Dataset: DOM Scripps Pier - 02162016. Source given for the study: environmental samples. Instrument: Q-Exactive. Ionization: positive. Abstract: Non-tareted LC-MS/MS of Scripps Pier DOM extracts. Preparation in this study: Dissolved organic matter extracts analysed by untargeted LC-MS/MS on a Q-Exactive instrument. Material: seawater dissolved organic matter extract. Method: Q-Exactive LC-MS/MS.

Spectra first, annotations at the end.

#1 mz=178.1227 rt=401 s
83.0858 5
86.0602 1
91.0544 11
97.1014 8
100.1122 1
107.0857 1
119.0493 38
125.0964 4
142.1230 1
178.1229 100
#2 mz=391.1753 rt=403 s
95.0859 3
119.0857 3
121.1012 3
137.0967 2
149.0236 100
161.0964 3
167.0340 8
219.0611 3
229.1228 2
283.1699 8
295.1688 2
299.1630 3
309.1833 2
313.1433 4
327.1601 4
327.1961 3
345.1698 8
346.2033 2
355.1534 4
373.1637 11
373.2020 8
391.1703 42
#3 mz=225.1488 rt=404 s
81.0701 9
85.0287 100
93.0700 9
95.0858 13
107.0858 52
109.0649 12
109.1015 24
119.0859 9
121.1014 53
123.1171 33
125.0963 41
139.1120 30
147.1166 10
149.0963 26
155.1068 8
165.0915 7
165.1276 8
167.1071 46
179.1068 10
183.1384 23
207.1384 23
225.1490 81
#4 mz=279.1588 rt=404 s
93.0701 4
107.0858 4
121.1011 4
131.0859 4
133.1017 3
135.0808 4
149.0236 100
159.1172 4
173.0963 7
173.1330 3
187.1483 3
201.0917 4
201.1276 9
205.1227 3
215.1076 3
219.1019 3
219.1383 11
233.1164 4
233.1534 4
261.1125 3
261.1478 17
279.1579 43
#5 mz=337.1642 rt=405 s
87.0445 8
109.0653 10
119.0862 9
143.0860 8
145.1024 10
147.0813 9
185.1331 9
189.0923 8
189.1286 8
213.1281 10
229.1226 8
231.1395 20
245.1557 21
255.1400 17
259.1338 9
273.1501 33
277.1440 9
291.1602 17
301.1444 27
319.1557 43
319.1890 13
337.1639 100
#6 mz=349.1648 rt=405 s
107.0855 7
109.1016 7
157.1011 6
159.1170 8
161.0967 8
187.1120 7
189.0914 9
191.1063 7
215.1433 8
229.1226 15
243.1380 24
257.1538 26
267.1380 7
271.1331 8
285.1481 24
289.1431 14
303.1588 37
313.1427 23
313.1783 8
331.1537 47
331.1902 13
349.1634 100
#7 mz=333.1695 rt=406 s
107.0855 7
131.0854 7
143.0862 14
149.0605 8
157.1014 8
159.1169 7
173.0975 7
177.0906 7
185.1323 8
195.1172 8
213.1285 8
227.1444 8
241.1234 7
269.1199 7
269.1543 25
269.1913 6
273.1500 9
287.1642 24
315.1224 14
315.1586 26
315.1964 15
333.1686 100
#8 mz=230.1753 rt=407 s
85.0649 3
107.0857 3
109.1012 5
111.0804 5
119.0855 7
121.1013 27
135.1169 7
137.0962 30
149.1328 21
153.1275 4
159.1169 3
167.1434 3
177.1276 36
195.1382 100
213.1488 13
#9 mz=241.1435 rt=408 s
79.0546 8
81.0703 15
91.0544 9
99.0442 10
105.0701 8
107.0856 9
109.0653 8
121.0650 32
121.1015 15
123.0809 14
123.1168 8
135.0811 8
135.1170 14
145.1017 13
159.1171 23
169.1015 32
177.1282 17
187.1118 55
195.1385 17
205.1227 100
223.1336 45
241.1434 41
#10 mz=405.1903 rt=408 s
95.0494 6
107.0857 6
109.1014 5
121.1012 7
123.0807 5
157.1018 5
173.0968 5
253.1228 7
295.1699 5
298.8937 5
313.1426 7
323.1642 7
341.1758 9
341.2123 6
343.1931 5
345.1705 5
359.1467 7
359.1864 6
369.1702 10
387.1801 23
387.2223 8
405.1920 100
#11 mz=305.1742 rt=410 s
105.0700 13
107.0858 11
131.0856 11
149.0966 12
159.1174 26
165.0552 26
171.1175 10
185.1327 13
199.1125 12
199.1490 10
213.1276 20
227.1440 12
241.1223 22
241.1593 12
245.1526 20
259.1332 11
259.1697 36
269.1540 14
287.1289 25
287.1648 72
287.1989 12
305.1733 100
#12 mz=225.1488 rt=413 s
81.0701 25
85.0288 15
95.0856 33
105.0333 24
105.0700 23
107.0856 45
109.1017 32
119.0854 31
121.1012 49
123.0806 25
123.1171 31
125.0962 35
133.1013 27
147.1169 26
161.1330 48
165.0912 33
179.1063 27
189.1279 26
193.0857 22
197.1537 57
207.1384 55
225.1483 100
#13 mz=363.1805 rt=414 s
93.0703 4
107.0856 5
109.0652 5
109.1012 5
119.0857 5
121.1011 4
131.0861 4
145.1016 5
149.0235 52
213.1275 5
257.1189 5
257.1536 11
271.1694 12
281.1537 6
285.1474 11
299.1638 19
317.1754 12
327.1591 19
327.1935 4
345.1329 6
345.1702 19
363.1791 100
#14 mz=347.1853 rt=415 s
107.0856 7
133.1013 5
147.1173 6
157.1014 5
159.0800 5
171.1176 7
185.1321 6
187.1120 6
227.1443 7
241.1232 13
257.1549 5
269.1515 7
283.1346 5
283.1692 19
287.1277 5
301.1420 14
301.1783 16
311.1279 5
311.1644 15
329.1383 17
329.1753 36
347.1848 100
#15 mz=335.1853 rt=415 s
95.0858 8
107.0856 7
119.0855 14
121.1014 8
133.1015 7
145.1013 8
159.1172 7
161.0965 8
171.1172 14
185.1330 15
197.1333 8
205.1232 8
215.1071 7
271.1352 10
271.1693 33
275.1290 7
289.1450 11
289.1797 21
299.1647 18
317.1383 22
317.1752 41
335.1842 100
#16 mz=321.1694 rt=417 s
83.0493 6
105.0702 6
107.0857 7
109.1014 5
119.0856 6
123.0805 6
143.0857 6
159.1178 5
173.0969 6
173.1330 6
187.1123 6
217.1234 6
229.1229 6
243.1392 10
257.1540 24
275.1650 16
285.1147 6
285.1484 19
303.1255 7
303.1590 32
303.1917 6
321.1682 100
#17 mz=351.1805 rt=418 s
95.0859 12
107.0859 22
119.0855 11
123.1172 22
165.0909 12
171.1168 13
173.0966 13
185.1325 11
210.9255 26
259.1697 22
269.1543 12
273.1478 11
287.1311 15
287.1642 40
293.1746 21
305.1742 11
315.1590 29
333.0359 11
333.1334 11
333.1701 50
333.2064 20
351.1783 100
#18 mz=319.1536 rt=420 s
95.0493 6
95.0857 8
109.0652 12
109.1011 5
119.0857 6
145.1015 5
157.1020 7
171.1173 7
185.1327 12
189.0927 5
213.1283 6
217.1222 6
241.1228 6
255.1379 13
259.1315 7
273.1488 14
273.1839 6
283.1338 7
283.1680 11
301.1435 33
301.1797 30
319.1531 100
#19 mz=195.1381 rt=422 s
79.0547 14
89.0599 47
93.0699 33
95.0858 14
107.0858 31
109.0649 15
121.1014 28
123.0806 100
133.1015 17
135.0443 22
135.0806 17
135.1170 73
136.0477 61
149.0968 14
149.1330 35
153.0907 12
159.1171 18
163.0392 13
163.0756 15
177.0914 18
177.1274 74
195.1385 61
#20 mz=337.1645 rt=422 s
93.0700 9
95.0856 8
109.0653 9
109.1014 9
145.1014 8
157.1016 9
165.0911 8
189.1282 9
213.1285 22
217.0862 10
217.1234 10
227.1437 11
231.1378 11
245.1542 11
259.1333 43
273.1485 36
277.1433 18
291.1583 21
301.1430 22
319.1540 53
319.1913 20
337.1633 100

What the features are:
1 (178.1227): Composition C11H16NO+; not identified further. Confidence 1.00.
Possible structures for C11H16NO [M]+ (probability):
  trimethyl(phenacyl)azanium, C[N+](C)(C)CC(=O)c1ccccc1 (0.31)
  other (0.69)
2 (391.1753): Likely formula C21H26O7 ([M+H]+, ion C21H27O7+). Confidence 0.79.
3 (225.1488): Composition C13H21O3+; not identified further.
4 (279.1588): Composition C16H23O4+; not identified further. Class: Benzene and substituted derivatives. Confidence 1.00.
5 (337.1642): Likely formula C18H24O6 ([M+H]+, ion C18H25O6+). Confidence 0.93.
6 (349.1648): Likely formula C19H24O6 ([M+H]+, ion C19H25O6+).
Possible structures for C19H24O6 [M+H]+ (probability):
  Eurycomalactone, CC1=CC(=O)C(O)C2(C)C1CC(=O)C1(C)C3C(=O)OC(C3C)C(O)C12 (0.15)
  CC(C)C1OC(=O)C=C2C3(C)CCC(O)C4(C)C(=O)OC(C34)C3OC213 (0.03)
  other (0.82)
7 (333.1695): Composition C19H25O5+; not identified further. Confidence 1.00.
8 (230.1753): Level 3: related to the [M+NH4]+ ion of 2-((1S)-1-Hydroxypentyl)-4-methoxy-2,3-dihydropyran-6-one, CCCCC(O)C1CC(OC)=CC(=O)O1, with +CH2 -O (-1.9793 Da). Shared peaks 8, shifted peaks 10. Formula C12H20O3, [M+NH4]+. The link is tentative.
9 (241.1435): Composition C13H21O4+; not identified further. Confidence 1.00.
10 (405.1903): Likely formula C22H28O7 ([M+H]+, ion C22H29O7+). Confidence 0.83.
11 (305.1742): Composition C18H25O4+; not identified further.
12 (225.1488): Likely formula C13H20O3 ([M+H]+, ion C13H21O3+).
13 (363.1805): Likely formula C20H26O6 ([M+H]+, ion C20H27O6+). Confidence 0.92.
14 (347.1853): Composition C20H27O5+; not identified further. Confidence 0.99.
15 (335.1853): Composition C19H27O5+; not identified further.
16 (321.1694): No confident match or formula.
17 (351.1805): No annotation.
18 (319.1536): Composition C18H23O5+; not identified further. Confidence 1.00.
19 (195.1381): Composition C12H19O2+; not identified further.
20 (337.1645): Likely formula C18H24O6 ([M+H]+, ion C18H25O6+).
